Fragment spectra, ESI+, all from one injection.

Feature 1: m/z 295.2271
strong (>30%): 67.055 [C5H7+] 69.070 [C5H9+] 81.070 [C6H9+] 93.070 [C7H9+] 95.086 [C7H11+] 97.065 [C6H9O+] 107.085 [C8H11+] 109.101 [C8H13+] 121.101 133.101 135.117 143.070 [C7H11O3+] 249.165 277.216 [C18H29O2+]
ID: Ion formula C18H31O3+; adduct and structure open. Estimated probability 1.00. Retention time: 5.4 min.

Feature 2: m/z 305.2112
strong (>30%): 67.055 [C5H7+] 109.101 [C8H13+] 137.096 [C9H13O+] 151.075 [C9H11O2+] 179.107 [C11H15O2+] 305.211 [C19H29O3+ (precursor)]
medium (5-30%): 81.070 [C6H9+] 93.070 [C7H9+] 95.085 [C7H11+] 107.085 [C8H11+] 121.101 123.117 [C9H15+] 133.101 287.200 [C19H27O2+]
ID: Ion formula C19H29O3+; adduct and structure open. Estimated probability 1.00. Retention time: 5.4 min.

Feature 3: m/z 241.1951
strong (>30%): 241.195 [C18H25+ (precursor)]
medium (5-30%): 95.085 [C7H11+] 119.086 [C9H11+] 131.086 133.101 143.086 [C11H11+] 145.101 157.101 159.117 171.117 185.096 185.132 [C14H17+] 199.148 [C15H19+] 213.163 [C16H21+]
ID: Ion formula C18H25+; adduct and structure open. Estimated probability 1.00. Retention time: 5.5 min.

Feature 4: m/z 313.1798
strong (>30%): 159.080 [C11H11O+] 185.096 [C13H13O+] 267.174 [C19H23O+] 313.180 [C20H25O3+ (precursor)]
medium (5-30%): 131.085 145.065 [C10H9O+] 145.101 157.101 171.117 197.096 [C14H13O+] 211.112 [C15H15O+] 225.128 253.195 295.169 [C20H23O2+]
ID: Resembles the [M+H-H2O]+ spectrum of 7-hydroxy-1,4a-dimethyl-9-oxo-7-propan-2-yl-2,3,4,4b,5,6,10,10a-octahydrophenanthrene-1-carboxylic acid (CC(C)C1(O)C=C2C(=O)CC3C(C)(C(=O)O)CCCC3(C)C2CC1, m/z 317.2111); the precursor differs by -H4. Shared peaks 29, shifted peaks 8. Ion formula C20H25O3+. The formula is firmer than the structure. Retention time: 5.5 min.

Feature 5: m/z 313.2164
strong (>30%): 159.080 [C11H11O+] 185.096 [C13H13O+] 253.195 [C19H25+] 267.174 [C19H23O+] 313.216 [C21H29O2+ (precursor)]
medium (5-30%): 131.085 145.065 [C10H9O+] 145.101 157.101 171.117 197.096 [C14H13O+] 197.132 [C15H17+] 211.112 [C15H15O+] 225.127 [C16H17O+]
ID: Ion formula C21H29O2+; adduct and structure open. Estimated probability 1.00. Retention time: 5.5 min.
Chance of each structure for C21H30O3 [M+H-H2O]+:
Dehydroepiandrosterone acetate, CC(=O)OC1CCC2(C)C(=CCC3C4CCC(=O)C4(C)CCC32)C1, p=22%
not listed, p=78%

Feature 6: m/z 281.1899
strong (>30%): 195.117 [C15H15+] 221.133 [C17H17+] 281.190 [C20H25O+ (precursor)]
medium (5-30%): 81.070 [C6H9+] 95.086 [C7H11+] 99.080 [C6H11O+] 109.101 [C8H13+] 183.117 [C14H15+] 193.101 [C15H13+] 197.132 [C15H17+] 207.117 [C16H15+] 211.112 [C15H15O+] 239.143 [C17H19O+] 263.179 [C20H23+]
ID: Ion formula C20H25O+; adduct and structure open. Estimated probability 1.00. Retention time: 5.5 min.

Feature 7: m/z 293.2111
strong (>30%): 81.070 [C6H9+] 95.049 [C6H7O+] 149.096 [C10H13O+] 151.112 [C10H15O+] 163.112 [C11H15O+] 209.117 [C12H17O3+] 275.201 [C18H27O2+] 293.210 [C18H29O3+ (precursor)]
medium (5-30%): 93.070 [C7H9+] 95.086 [C7H11+] 107.086 [C8H11+] 109.101 [C8H13+] 121.101 177.127 [C12H17O+]
ID: Ion formula C18H29O3+; adduct and structure open. Class: Fatty Acyls. Estimated probability 1.00. Retention time: 5.5 min.

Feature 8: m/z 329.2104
strong (>30%): 269.190 [C19H25O+] 329.210 [C21H29O3+ (precursor)]
medium (5-30%): 95.085 [C7H11+] 107.085 [C8H11+] 147.080 [C10H11O+] 149.096 [C10H13O+] 201.091 [C13H13O2+] 213.127 [C15H17O+] 227.143 [C16H19O+] 251.179 [C19H23+] 265.159 [C19H21O+] 283.169 [C19H23O2+] 311.164 311.200 [C21H27O2+]
ID: Ion formula C21H29O3+; adduct and structure open. Possibly formed in the source. Estimated probability 0.93. Retention time: 5.6 min.

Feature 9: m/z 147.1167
strong (>30%): 91.054 [C7H7+] 105.070 [C8H9+] 119.049 119.086 [C9H11+] 147.117
medium (5-30%): 123.964 124.015
weak (<5%): 55.055 [C4H7+] 117.070 [C9H9+] 145.101
ID: Ion formula C11H15+; adduct and structure open. Estimated probability 1.00. Retention time: 5.6 min.

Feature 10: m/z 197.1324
strong (>30%): 197.132 [C15H17+ (precursor)]
medium (5-30%): 141.070 [C11H9+] 155.085 [C12H11+] 169.101 [C13H13+] 182.109 [C14H14+•]
weak (<5%): 81.070 [C6H9+] 95.086 [C7H11+] 105.033 105.070 [C8H9+] 154.077 [C12H10+•] 156.094 [C12H12+•] 167.085 [C13H11+] 168.093 [C13H12+•] 179.086
ID: Ion formula C15H17+; adduct and structure open. Estimated probability 1.00. Retention time: 5.6 min.

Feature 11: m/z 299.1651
strong (>30%): 109.101 [C8H13+] 131.085 145.101 161.132 [C12H17+] 171.117 197.132 [C15H17+] 253.195
medium (5-30%): 95.085 [C7H11+] 107.085 [C8H11+] 143.085 [C11H11+] 147.117 157.101 183.117 [C14H15+] 211.148 [C16H19+]
ID: Ion formula C19H23O3+; adduct and structure open. Estimated probability 0.99. Retention time: 5.6 min.

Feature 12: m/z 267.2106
strong (>30%): 171.117 252.187 [C19H24+•] 267.211 [C20H27+ (precursor)]
medium (5-30%): 95.086 [C7H11+] 143.085 [C11H11+] 157.101 169.101 [C13H13+] 183.117 [C14H15+] 185.132 [C14H17+] 197.132 [C15H17+] 211.112 211.148 [C16H19+] 225.128 225.163 [C17H21+]
ID: Ion formula C20H27+; adduct and structure open. Estimated probability 1.00. Retention time: 5.7 min.

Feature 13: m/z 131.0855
strong (>30%): 91.054 [C7H7+] 131.085
medium (5-30%): 103.054 [C8H7+] 116.062 [C9H8+•] 129.070
weak (<5%): 115.054 [C9H7+]
ID: Ion formula C10H11+; adduct and structure open. Estimated probability 1.00. Retention time: 5.7 min.

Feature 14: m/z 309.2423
strong (>30%): 69.070 [C5H9+] 81.070 [C6H9+] 83.086 [C6H11+] 93.070 [C7H9+] 95.086 [C7H11+] 109.101 [C8H13+] 111.117 [C8H15+] 121.101 135.117 149.132 [C11H17+] 245.226 [C18H29+] 263.237 [C18H31O+] 291.232 [C19H31O2+] 309.243 [C19H33O3+ (precursor)]
ID: Ion formula C19H33O3+; adduct and structure open. Estimated probability 1.00. Retention time: 5.7 min.

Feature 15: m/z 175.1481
strong (>30%): 119.086 [C9H11+] 133.101 175.148 [C13H19+ (precursor)]
medium (5-30%): 81.070 [C6H9+] 91.054 [C7H7+] 93.070 [C7H9+] 95.086 [C7H11+] 105.070 [C8H9+] 107.085 [C8H11+] 147.117
weak (<5%): 69.070 [C5H9+] 131.085 157.101 160.052
ID: Ion formula C13H19+; adduct and structure open. Estimated probability 1.00. Retention time: 5.7 min.
Chance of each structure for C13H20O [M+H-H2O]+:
2,5,5-trimethyl-1,3,6,7-tetrahydronaphthalen-2-ol, CC1(O)CC=C2C(=CCCC2(C)C)C1, p=12%
CC1=CC2=CC(O)CC(C)(C)C2CC1 (in silico), p=3%
not listed, p=85%

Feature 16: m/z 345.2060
strong (>30%): 203.106 [C13H15O2+] 345.205 [C21H29O4+ (precursor)]
medium (5-30%): 187.075 [C12H11O2+] 215.107 [C14H15O2+] 229.122 [C15H17O2+] 243.138 [C16H19O2+] 243.174 [C17H23O+] 285.185 [C19H25O2+]
ID: Ion C21H29O4+, likely [M+H]+ of C21H28O4; structure open. Class: Prenol lipids. Estimated probability 0.98. Retention time: 5.7 min.
Chance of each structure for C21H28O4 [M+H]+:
COC(=O)C1(C)CCCC2(C)c3cc(O)c(C(C)C)cc3C(=O)CC12, p=13%
COC(=O)C1(C)CCCC2(C)c3cc(OC)c(C(C)=O)cc3CCC12, p=10%
COC(=O)C1(C)CCCC2(C)c3ccc(C(C)C)cc3OC(=O)CC12, p=5%
not listed, p=72%

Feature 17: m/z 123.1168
strong (>30%): 81.070 [C6H9+] 123.117 [C9H15+ (precursor)]
medium (5-30%): 57.070 [C4H9+] 67.055 [C5H7+] 79.054 [C6H7+] 95.085 [C7H11+]
ID: Ion formula C9H15+; adduct and structure open. Estimated probability 1.00. Retention time: 5.7 min.

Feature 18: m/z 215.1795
strong (>30%): 159.117 215.179 [C16H23+ (precursor)]
medium (5-30%): 81.070 [C6H9+] 93.070 [C7H9+] 95.086 [C7H11+] 105.070 [C8H9+] 107.085 [C8H11+] 119.086 [C9H11+] 121.101 131.085 133.101 145.101 173.132 187.148 [C14H19+]
ID: Ion formula C16H23+; adduct and structure open. Estimated probability 1.00. Retention time: 5.7 min.

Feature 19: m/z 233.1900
strong (>30%): 159.117 215.179 [C16H23+] 233.190 [C16H25O+ (precursor)]
medium (5-30%): 81.070 [C6H9+] 95.085 [C7H11+] 105.070 [C8H9+] 107.085 [C8H11+] 119.085 [C9H11+] 121.101 131.085 133.101 145.101 173.132 187.148 [C14H19+]
ID: Ion formula C16H25O+; adduct and structure open. Estimated probability 1.00. Retention time: 5.7 min.

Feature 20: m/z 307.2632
strong (>30%): 81.070 [C6H9+] 95.086 [C7H11+] 107.085 [C8H11+] 109.101 [C8H13+] 121.101 123.117 [C9H15+] 135.117 149.132 [C11H17+] 163.148 [C12H19+] 165.127 [C11H17O+] 179.143 [C12H19O+] 277.252 [C19H33O+] 289.252 [C20H33O+] 307.263 [C20H35O2+ (precursor)]
ID: Ion formula C20H35O2+; adduct and structure open. Estimated probability 1.00. Retention time: 5.7 min.

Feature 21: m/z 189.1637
strong (>30%): 95.085 [C7H11+] 133.101 189.164 [C14H21+ (precursor)]
medium (5-30%): 81.070 [C6H9+] 91.054 [C7H7+] 93.070 [C7H9+] 105.070 [C8H9+] 107.085 [C8H11+] 109.101 [C8H13+] 119.086 [C9H11+] 147.080 147.117 161.132 [C12H17+]
weak (<5%): 121.101
ID: Ion formula C14H21+; adduct and structure open. Estimated probability 1.00. Retention time: 5.7 min.

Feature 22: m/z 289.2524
strong (>30%): 81.070 [C6H9+] 95.086 [C7H11+] 109.101 [C8H13+] 121.101 123.117 [C9H15+] 149.133 [C11H17+] 161.132 [C12H17+] 271.242 [C20H31+] 289.253 [C20H33O+ (precursor)]
medium (5-30%): 107.086 [C8H11+] 135.117 147.117 163.148 [C12H19+] 175.148 [C13H19+]
ID: Ion formula C20H33O+; adduct and structure open. Estimated probability 1.00. Possibly an in-source product of scan 20. Retention time: 5.8 min.

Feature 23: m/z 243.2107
strong (>30%): 243.211 [C18H27+ (precursor)]
medium (5-30%): 81.070 [C6H9+] 95.085 [C7H11+] 105.070 [C8H9+] 107.085 [C8H11+] 119.085 [C9H11+] 133.101 135.117 147.117 149.132 [C11H17+] 159.117 161.132 [C12H17+] 173.132 187.148 [C14H19+]
ID: Ion formula C18H27+; adduct and structure open. Estimated probability 1.00. Retention time: 5.8 min.
Chance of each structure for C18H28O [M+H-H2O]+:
CCC=CCC=CCC=CC=CC(O)CC=CCC (in silico), p=4%
CCC=CCC=CC=CC(O)CC=CCC=CCC (in silico), p=3%
CCC=CCC=CCC=CCC=CC=CC(O)CC (in silico), p=3%
not listed, p=90%

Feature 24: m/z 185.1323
strong (>30%): 143.085 [C11H11+] 185.132 [C14H17+ (precursor)]
medium (5-30%): 128.062 [C10H8+•] 129.070 [C10H9+] 142.078 [C11H10+•] 157.101 170.109 [C13H14+•]
weak (<5%): 93.070 [C7H9+] 105.070 [C8H9+] 107.085 [C8H11+] 115.054 [C9H7+] 121.101 156.093 157.065
ID: Ion formula C14H17+; adduct and structure open. Estimated probability 1.00. Retention time: 5.8 min.

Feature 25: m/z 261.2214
strong (>30%): 243.211 [C18H27+] 261.221 [C18H29O+ (precursor)]
medium (5-30%): 81.070 [C6H9+] 95.086 [C7H11+] 107.085 [C8H11+] 109.101 [C8H13+] 121.101 133.101 135.117 147.117 159.117 173.132 187.148 [C14H19+] 203.180 [C15H23+]
ID: Ion formula C18H29O+; adduct and structure open. Estimated probability 1.00. Retention time: 5.9 min.

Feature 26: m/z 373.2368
strong (>30%): 203.107 [C13H15O2+] 373.236 [C23H33O4+ (precursor)]
medium (5-30%): 157.101 159.080 [C11H11O+] 161.096 [C11H13O+] 281.190 [C20H25O+] 299.201 [C20H27O2+] 355.226 [C23H31O3+]
weak (<5%): 59.050 [C3H7O+] 185.096 [C13H13O+] 188.083 217.122 [C14H17O2+] 257.190 [C18H25O+]
ID: Ion formula probably C23H33O4+. Estimated probability 0.80. Retention time: 5.9 min.

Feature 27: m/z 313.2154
strong (>30%): 185.096 [C13H13O+] 267.174 [C19H23O+] 313.215 [C21H29O2+ (precursor)]
medium (5-30%): 123.117 [C9H15+] 131.085 145.065 [C10H9O+] 145.101 159.080 [C11H11O+] 171.117 197.096 [C14H13O+] 197.133 [C15H17+] 211.112 [C15H15O+] 225.127 [C16H17O+] 295.169
ID: Ion formula C21H29O2+; adduct and structure open. Estimated probability 1.00. Retention time: 5.9 min.
Chance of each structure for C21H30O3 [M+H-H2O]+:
Dehydroepiandrosterone acetate, CC(=O)OC1CCC2(C)C(=CCC3C4CCC(=O)C4(C)CCC32)C1, p=22%
not listed, p=78%

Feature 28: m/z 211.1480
strong (>30%): 155.085 [C12H11+] 211.148 [C16H19+ (precursor)]
medium (5-30%): 141.070 [C11H9+] 169.101 [C13H13+] 183.117 [C14H15+]
ID: Ion formula C16H19+; adduct and structure open. Estimated probability 0.99. Retention time: 5.9 min.

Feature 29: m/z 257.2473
strong (>30%): 67.055 [C5H7+] 69.070 [C5H9+] 81.070 [C6H9+] 83.086 [C6H11+] 95.086 [C7H11+] 97.101 [C7H13+] 109.101 [C8H13+]
medium (5-30%): 55.055 [C4H7+] 123.117 [C9H15+] 147.117 149.133 161.133 173.132 201.164
ID: Ion formula C16H33O2+; adduct and structure open. Estimated probability 1.00. Retention time: 5.9 min.
Chance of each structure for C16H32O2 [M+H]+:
16-hydroxyhexadecan-2-one, CC(=O)CCCCCCCCCCCCCCO, p=9%
OCCCCCCC=CCCCCCCCCO (in silico), p=8%
not listed, p=83%

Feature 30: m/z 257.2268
strong (>30%): 67.055 [C5H7+] 69.070 [C5H9+] 81.070 [C6H9+] 83.086 [C6H11+] 95.085 [C7H11+] 97.101 [C7H13+] 109.101 [C8H13+] 257.226 [C19H29+ (precursor)]
medium (5-30%): 55.055 [C4H7+] 123.117 [C9H15+] 147.117 161.132 [C12H17+] 173.132 201.164 [C15H21+]
ID: Ion formula C19H29+; adduct and structure open. Estimated probability 1.00. Retention time: 6.0 min.
Chance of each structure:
Androstane-3,17-diol, CC12CCC3C(CCC4CC(O)CCC43C)C1CCC2O as [M+H-2H2O]+, p=8%
CC12CCCC1C1CC=C3CC(O)CCC3(C)C1CC2 as [M+H-H2O]+, p=8%
CC12CCCC=C1CCC1C2CCC2(C)C(O)CCC12 as [M+H-H2O]+, p=8%
not listed, p=76%

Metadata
Source given for the study: environmental samples
Mass spectrometer: Q Exactive
Method: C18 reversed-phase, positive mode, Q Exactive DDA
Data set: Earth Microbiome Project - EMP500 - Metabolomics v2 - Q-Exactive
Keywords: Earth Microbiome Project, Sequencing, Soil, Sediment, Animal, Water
